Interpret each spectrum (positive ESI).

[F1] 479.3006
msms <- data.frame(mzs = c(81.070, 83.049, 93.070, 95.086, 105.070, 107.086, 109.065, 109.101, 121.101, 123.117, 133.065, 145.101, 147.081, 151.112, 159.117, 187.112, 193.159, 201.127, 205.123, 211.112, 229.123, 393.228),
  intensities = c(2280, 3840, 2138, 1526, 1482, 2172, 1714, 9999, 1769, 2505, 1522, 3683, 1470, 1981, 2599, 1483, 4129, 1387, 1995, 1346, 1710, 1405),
  ion = c("C6H9+", "C5H7O+", "C7H9+", "C7H11+", "C8H9+", "C8H11+", "C7H9O+", "C8H13+", "C9H13+", "C9H15+", "C9H9O+", "C11H13+", "C10H11O+", "C10H15O+", "C12H15+", "C13H15O+", "C13H21O+", "C14H17O+", "C13H17O2+", "C15H15O+", "C15H17O2+", "C22H33O6+ (loss of C5H10O)"))
What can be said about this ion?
The ion is C27H43O7+. (p = 1.00). It comes off at 10.2 min.

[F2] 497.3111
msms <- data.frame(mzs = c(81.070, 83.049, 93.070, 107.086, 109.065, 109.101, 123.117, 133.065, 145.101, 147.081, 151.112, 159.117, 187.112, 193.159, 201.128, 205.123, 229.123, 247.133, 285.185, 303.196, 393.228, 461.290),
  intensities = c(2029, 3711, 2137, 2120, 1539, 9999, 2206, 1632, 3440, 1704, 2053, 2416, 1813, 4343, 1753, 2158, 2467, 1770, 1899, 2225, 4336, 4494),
  ion = c("C6H9+", "C5H7O+", "C7H9+", "C8H11+", "C7H9O+", "C8H13+", "C9H15+", "C9H9O+", "C11H13+", "C10H11O+", "C10H15O+", "C12H15+", "C13H15O+", "C13H21O+", "C14H17O+", "C13H17O2+", "C15H17O2+", "C15H19O3+", NA, "C19H27O3+", "C22H33O6+", "C27H41O6+ (loss of 2 H2O)"))
Annotation?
The ion is C27H45O8+. (p = 0.98). It comes off at 10.2 min.

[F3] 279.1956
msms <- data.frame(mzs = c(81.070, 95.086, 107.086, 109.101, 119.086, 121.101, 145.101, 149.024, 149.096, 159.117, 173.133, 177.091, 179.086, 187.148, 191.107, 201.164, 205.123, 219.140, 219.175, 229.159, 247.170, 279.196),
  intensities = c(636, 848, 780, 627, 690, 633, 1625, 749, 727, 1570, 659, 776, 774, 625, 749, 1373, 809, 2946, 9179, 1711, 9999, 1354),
  ion = c("C6H9+", "C7H11+", "C8H11+", "C8H13+", "C9H11+", "C9H13+", "C11H13+", NA, "C10H13O+", "C12H15+", "C13H17+", "C11H13O2+", NA, "C14H19+ (loss of C3H8O3)", "C12H15O2+ (loss of C5H12O)", "C15H21+ (loss of C2H6O3)", "C13H17O2+ (loss of C4H10O)", NA, "C15H23O+ (loss of C2H4O2)", "C16H21O+ (loss of CH6O2)", "C16H23O2+ (loss of CH4O)", "C17H27O3+ (precursor)"))
Identity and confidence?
The ion is C17H27O3+. (p = 1.00). It comes off at 10.2 min.

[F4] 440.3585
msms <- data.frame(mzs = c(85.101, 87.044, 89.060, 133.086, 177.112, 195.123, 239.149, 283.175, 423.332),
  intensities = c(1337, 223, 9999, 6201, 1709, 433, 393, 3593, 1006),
  ion = c("C6H13+", NA, "C4H9O2+", "C6H13O3+", "C8H17O4+", "C8H19O5+", NA, "C12H27O7+", "C22H47O7+ (loss of NH3)"))
What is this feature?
Ion C22H50NO7+, likely [M+NH4]+ of C22H46O7; structure open. (p = 0.99). It comes off at 10.2 min.
Structure candidates for C22H46O7 [M+NH4]+, most likely first: CCCCCCCCCCOCCOCCOCCOCCOCCOCCO: 0.45; CC(C)CCCCCCCOCCOCCOCCOCCOCCOCCO: 0.06; other: 0.49

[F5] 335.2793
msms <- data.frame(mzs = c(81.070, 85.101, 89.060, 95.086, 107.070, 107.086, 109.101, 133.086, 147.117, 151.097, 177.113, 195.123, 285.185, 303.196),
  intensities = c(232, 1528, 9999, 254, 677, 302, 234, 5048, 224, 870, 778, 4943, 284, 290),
  ion = c(NA, "C6H13+", NA, NA, "C4H11O3+", NA, NA, NA, NA, "C6H15O4+", NA, "C8H19O5+", NA, NA))
What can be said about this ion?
Ion C18H39O5+, likely [M+H]+ of C18H38O5; structure open. Class: Organooxygen compounds. (p = 0.97). It comes off at 10.2 min.
Structure candidates for C18H38O5 [M+H]+, most likely first: 2-[2-[2-(2-decoxyethoxy)ethoxy]ethoxy]ethanol, CCCCCCCCCCOCCOCCOCCOCCO: 0.30; 2-[2-[2-[2-(3-methylnonoxy)ethoxy]ethoxy]ethoxy]ethanol, CCCCCCC(C)CCOCCOCCOCCOCCO: 0.07; 2-[2-[2-[2-(8-methylnonoxy)ethoxy]ethoxy]ethoxy]ethanol, CC(C)CCCCCCCOCCOCCOCCOCCO: 0.06; 2-[2-[2-[2-(7-methylnonoxy)ethoxy]ethoxy]ethoxy]ethanol, CCC(C)CCCCCCOCCOCCOCCOCCO: 0.03; other: 0.54

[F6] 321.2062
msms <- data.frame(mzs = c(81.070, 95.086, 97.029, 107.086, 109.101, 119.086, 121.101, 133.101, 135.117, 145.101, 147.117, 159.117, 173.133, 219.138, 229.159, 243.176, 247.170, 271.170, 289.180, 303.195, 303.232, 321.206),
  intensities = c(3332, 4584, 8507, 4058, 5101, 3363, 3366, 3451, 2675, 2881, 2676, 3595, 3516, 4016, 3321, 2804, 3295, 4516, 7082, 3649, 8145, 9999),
  ion = c("C6H9+", "C7H11+", "C5H5O2+", "C8H11+", "C8H13+", "C9H11+", "C9H13+", "C10H13+", "C10H15+", "C11H13+", "C11H15+", "C12H15+", "C13H17+", "C14H19O2+", "C16H21O+ (loss of C3H8O3)", NA, "C16H23O2+ (loss of C3H6O2)", "C18H23O2+ (loss of CH6O2)", "C18H25O3+ (loss of CH4O)", "C19H27O3+ (loss of H2O)", NA, "C19H29O4+ (precursor)"))
Which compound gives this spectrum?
The ion is C19H29O4+. (p = 1.00). It comes off at 10.2 min.

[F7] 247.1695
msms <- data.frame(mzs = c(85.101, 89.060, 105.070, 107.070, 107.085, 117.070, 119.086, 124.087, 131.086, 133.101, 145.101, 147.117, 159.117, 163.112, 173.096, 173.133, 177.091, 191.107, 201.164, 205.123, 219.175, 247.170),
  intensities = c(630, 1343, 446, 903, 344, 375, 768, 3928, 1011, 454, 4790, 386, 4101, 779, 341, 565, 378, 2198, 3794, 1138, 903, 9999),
  ion = c("C6H13+", NA, "C8H9+", NA, "C8H11+", "C9H9+", "C9H11+", NA, "C10H11+", "C10H13+", "C11H13+", "C11H15+", "C12H15+ (loss of C4H8O2)", "C11H15O+ (loss of C5H8O)", "C12H13O+ (loss of C4H10O)", "C13H17+ (loss of C3H6O2)", "C11H13O2+ (loss of C5H10)", "C12H15O2+ (loss of C4H8)", "C15H21+ (loss of CH2O2)", "C13H17O2+ (loss of C3H6)", "C15H23O+ (loss of CO)", "C16H23O2+ (precursor)"))
What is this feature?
The ion is C16H23O2+. (p = 1.00). It comes off at 10.2 min.

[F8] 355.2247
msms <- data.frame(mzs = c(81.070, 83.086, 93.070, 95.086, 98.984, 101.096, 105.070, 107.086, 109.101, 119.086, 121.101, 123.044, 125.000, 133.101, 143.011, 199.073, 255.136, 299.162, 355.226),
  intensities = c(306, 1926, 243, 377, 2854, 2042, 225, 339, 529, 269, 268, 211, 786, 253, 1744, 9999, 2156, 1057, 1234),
  ion = c(NA, "C6H11+", NA, NA, "H4O4P+", "C6H13O+", NA, NA, "C8H13+", NA, NA, NA, "C2H6O4P+", NA, "C2H8O5P+", "C6H16O5P+", "C10H24O5P+", "C12H28O6P+ (loss of C4H8)", "C16H36O6P+ (precursor)"))
Annotation?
Ion C16H36O6P+, likely [M+H]+ of C16H35O6P; structure open. Class: Organic phosphoric acids and derivatives. (p = 0.98). It comes off at 10.3 min.
Structure candidates for C16H35O6P [M+H]+, most likely first: CCCCOCCOP(=O)(OCCCC)OCCOCCCC (in silico): 0.22; other: 0.78

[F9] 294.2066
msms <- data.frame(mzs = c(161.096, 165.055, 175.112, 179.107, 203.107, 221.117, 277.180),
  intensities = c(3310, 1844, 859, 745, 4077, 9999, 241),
  ion = c("C11H13O+", "C9H9O3+", "C12H15O+", "C11H15O2+", NA, "C13H17O3+ (loss of C4H11N)", NA))
Which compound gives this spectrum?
The ion is C17H28NO3+. Class: Benzene and substituted derivatives. (p = 1.00). It comes off at 10.3 min.

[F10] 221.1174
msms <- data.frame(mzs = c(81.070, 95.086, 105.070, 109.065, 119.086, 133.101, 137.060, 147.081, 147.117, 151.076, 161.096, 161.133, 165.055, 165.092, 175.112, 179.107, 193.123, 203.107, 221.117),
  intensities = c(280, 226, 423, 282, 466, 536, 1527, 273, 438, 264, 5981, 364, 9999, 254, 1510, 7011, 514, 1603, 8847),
  ion = c(NA, NA, "C8H9+", NA, "C9H11+", "C10H13+ (loss of C3H4O3)", "C8H9O2+ (loss of C5H8O)", NA, "C11H15+ (loss of C2H2O3)", NA, "C11H13O+ (loss of C2H4O2)", NA, "C9H9O3+ (loss of C4H8)", NA, "C12H15O+ (loss of CH2O2)", "C11H15O2+ (loss of C2H2O)", "C12H17O2+ (loss of CO)", "C13H15O2+ (loss of H2O)", "C13H17O3+ (precursor)"))
Which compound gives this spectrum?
The ion is C13H17O3+. (p = 1.00). It comes off at 10.3 min.

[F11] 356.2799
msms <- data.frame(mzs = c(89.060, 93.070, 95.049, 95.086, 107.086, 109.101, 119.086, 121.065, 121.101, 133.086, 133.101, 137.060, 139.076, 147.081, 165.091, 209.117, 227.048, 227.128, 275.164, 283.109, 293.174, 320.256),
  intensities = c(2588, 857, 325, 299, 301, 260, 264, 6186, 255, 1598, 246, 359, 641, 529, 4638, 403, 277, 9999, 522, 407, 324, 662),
  ion = c(NA, "C7H9+", NA, NA, NA, NA, NA, "C8H9O+", NA, NA, NA, NA, "C8H11O2+", "C10H11O+", "C10H13O2+", NA, NA, "C12H19O4+", NA, NA, NA, NA))
What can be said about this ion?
Ion C20H38NO4+, likely [M+NH4]+ of C20H34O4; structure open. Class: Benzene and substituted derivatives. (p = 0.95). It comes off at 10.3 min.
Structure candidates for C20H34O4 [M+NH4]+, most likely first: CC(C)(C)CC(C)(C)c1ccc(OCCOCCOCCO)cc1: 0.49; other: 0.51

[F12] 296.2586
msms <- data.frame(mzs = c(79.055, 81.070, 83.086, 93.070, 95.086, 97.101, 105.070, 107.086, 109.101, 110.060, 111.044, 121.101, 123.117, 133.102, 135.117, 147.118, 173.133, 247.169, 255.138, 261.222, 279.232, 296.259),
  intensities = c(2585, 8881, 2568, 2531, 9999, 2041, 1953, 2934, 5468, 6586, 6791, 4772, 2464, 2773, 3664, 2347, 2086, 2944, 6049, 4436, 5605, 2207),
  ion = c("C6H7+", "C6H9+", "C6H11+", "C7H9+", "C7H11+", "C7H13+", "C8H9+", "C8H11+", "C8H13+", "C6H8NO+", "C6H7O2+", "C9H13+", "C9H15+", "C10H13+", "C10H15+", "C11H15+", NA, NA, NA, "C18H29O+ (loss of H2O + NH3)", "C18H31O2+ (loss of NH3)", "C18H34NO2+ (precursor)"))
Identity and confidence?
The ion is C18H34NO2+. (p = 0.99). It comes off at 10.4 min.

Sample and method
Source given for the study: Ocean Environmental Samples
Acquired on: Q Exactive
Run details: method: Q Exactive
Title: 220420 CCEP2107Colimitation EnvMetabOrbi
